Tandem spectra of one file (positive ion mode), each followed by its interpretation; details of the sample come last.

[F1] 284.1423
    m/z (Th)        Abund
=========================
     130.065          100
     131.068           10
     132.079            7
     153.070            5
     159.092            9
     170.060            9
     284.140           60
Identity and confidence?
cyclo(L-Trp-L-Pro), O=C1NC(Cc2c[nH]c3ccccc23)C(=O)N2CCCC12 or a close isomer (C16H17N3O2, [M+H]+). Likely class: Carboxylic acids and derivatives. (p = 0.93). It comes off at 244 s.
Peaks:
  m/z 130.065 C9H8N+
  m/z 132.079 C9H10N+
  m/z 153.070 C12H9+
  m/z 284.140 C16H18N3O2+ (precursor)
Candidates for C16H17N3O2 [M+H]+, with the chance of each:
  cyclo(L-Trp-L-Pro), O=C1NC(Cc2c[nH]c3ccccc23)C(=O)N2CCCC12 93%
  none of these 7%

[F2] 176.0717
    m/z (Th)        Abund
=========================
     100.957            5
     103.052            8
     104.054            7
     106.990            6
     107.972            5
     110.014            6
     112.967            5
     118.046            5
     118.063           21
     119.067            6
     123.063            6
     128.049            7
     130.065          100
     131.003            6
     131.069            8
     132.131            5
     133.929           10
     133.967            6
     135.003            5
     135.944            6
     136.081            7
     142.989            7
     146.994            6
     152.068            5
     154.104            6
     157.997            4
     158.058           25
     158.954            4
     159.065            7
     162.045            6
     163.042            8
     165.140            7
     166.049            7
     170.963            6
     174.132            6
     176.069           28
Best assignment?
The ion is C10H10NO2+. (p = 0.94). It comes off at 208 s.
Peaks:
  m/z 128.049 C9H6N+ (CH4O2 lost)
  m/z 130.065 C9H8N+ (CH2O2 lost)
  m/z 176.069 C10H10NO2+ (precursor)

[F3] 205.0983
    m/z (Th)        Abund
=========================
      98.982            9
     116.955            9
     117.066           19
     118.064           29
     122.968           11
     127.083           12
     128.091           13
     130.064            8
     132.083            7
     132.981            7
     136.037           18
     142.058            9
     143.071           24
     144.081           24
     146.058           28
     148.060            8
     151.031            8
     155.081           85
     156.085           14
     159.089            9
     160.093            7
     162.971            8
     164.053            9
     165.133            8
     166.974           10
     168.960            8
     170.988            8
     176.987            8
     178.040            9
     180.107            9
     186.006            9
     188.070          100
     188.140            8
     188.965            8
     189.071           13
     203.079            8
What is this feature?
The ion is C11H13N2O2+. (p = 0.96). It comes off at 76 s.
Peaks:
  m/z 130.064 C9H8N+ (C2H5NO2 lost)
  m/z 144.081 C10H10N+ (CH3NO2 lost)
  m/z 155.081 C7H11N2O2+ (C4H2 lost)
  m/z 188.070 C11H10NO2+ (NH3 lost)
Candidates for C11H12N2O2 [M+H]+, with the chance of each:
  Tryptophan, NC(Cc1c[nH]c2ccccc12)C(=O)O 24%
  2-(1H-indol-3-ylmethylamino)acetic acid, O=C(O)CNCc1c[nH]c2ccccc12 6%
  none of these 70%

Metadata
Sample origin: Actinomyces naeslundii
MS platform: maXis
Sample metadata: medium: SHI medium; material: bacterial culture extract
Title: Actinomyces naeslundi oral isolate
